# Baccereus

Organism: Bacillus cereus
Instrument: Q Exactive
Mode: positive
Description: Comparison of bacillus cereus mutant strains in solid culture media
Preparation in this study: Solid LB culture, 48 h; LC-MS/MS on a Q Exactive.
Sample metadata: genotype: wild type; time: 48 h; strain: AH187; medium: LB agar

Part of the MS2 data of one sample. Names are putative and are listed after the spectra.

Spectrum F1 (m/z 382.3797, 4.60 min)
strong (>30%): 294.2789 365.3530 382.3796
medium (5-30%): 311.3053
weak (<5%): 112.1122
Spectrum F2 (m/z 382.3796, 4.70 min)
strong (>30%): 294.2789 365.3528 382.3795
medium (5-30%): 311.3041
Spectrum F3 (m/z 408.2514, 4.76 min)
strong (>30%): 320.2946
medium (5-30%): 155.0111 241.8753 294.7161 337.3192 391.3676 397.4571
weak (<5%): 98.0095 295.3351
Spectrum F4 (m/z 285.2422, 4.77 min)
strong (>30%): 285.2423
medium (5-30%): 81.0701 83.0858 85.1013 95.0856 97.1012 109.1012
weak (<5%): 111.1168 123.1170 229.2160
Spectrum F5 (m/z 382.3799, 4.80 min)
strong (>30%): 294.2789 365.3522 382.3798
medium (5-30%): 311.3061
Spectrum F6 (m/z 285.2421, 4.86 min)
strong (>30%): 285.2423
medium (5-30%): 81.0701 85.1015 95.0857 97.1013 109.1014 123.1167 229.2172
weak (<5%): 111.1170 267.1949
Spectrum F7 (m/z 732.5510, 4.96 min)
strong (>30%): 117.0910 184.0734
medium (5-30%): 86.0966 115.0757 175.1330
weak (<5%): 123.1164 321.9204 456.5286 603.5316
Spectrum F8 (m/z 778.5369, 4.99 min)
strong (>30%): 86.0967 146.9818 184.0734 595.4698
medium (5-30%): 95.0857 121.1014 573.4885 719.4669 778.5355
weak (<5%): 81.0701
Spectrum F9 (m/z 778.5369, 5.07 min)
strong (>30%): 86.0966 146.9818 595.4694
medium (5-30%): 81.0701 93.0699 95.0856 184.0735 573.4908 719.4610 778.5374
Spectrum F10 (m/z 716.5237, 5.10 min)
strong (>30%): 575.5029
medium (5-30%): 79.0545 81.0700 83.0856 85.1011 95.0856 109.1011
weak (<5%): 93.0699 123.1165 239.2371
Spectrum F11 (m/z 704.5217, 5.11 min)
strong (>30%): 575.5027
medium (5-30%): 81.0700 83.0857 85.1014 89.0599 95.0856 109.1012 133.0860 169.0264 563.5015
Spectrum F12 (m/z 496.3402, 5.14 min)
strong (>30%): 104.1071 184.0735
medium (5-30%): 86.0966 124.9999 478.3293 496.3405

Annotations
F1 (382.3797): Likely formula C23H47N3O ([M+H]+, ion C23H48N3O+). Class: Carboximidic acids and derivatives.
Peaks: 382.3796 C23H48N3O+ (precursor); 365.3530 C23H45N2O+; 311.3053 C19H39N2O+; 294.2789 C19H36NO+
F2 (382.3796): Likely formula C23H47N3O ([M+H]+, ion C23H48N3O+). Class: Carboximidic acids and derivatives.
Peaks: 382.3795 C23H48N3O+ (precursor); 365.3528 C23H45N2O+; 294.2789 C19H36NO+
F3 (408.2514): No annotation.
F4 (285.2422): Composition C17H33O3+; not identified further.
Peaks: 285.2423 C17H33O3+ (precursor); 229.2160 C14H29O2+; 123.1170 C9H15+; 111.1168 C8H15+; 109.1012 C8H13+; 97.1012 C7H13+; 95.0856 C7H11+; 85.1013 C6H13+; 83.0858 C6H11+; 81.0701 C6H9+
F5 (382.3799): Likely formula C23H47N3O ([M+H]+, ion C23H48N3O+). Class: Carboximidic acids and derivatives.
Peaks: 382.3798 C23H48N3O+ (precursor); 365.3522 C23H45N2O+; 311.3061 C19H39N2O+; 294.2789 C19H36NO+
F6 (285.2421): Composition C17H33O3+; not identified further.
Peaks: 285.2423 C17H33O3+ (precursor); 229.2172 C14H29O2+; 123.1167 C9H15+; 111.1170 C8H15+; 109.1014 C8H13+; 97.1013 C7H13+; 95.0857 C7H11+; 85.1015 C6H13+; 81.0701 C6H9+
F7 (732.5510): PC 32:1, C40H78NO8P, [M+H]+; phosphatidylcholine by its class-specific fragments. Only the total of carbons and double bonds is known.
Peaks: 184.0734 C5H15NO4P+; 175.1330 C9H19O3+; 117.0910 C6H13O2+; 115.0757 C6H11O2+; 86.0966 C5H12N+
F8 (778.5369): Likely formula C42H78NO8P ([M+Na]+, ion C42H78NNaO8P+). Class: Glycerophospholipids.
Peaks: 778.5355 C42H78NNaO8P+ (precursor); 573.4885 C37H65O4+; 146.9818 C2H5NaO4P+; 121.1014 C9H13+; 95.0857 C7H11+; 86.0967 C5H12N+; 81.0701 C6H9+
F9 (778.5369): Likely formula C42H78NO8P ([M+Na]+, ion C42H78NNaO8P+). Class: Glycerophospholipids.
Peaks: 778.5374 C42H78NNaO8P+ (precursor); 719.4610 C39H69NaO8P+; 146.9818 C2H5NaO4P+; 95.0856 C7H11+; 93.0699 C7H9+; 86.0966 C5H12N+; 81.0701 C6H9+
F10 (716.5237): PE 34:2, C39H74NO8P, [M+H]+; phosphatidylethanolamine by its class-specific fragments.
Peaks: 575.5029 C37H67O4+; 109.1011 C8H13+; 95.0856 C7H11+; 93.0699 C7H9+; 85.1011 C6H13+; 83.0856 C6H11+; 81.0700 C6H9+; 79.0545 C6H7+
F11 (704.5217): Composition C38H75NO8P+; not identified further. Class: Glycerophospholipids.
Peaks: 575.5027 C37H67O4+; 563.5015 C36H67O4+; 169.0264 C4H10O5P+; 109.1012 C8H13+; 95.0856 C7H11+; 85.1014 C6H13+; 83.0857 C6H11+; 81.0700 C6H9+
F12 (496.3402): Level 3: LPC 16:0 | C24H50NO7P | [M+H]+.
Peaks: 496.3405 C24H51NO7P+ (precursor); 478.3293 C24H49NO6P+; 184.0735 C5H15NO4P+; 124.9999 C2H6O4P+; 104.1071 C5H14NO+; 86.0966 C5H12N+
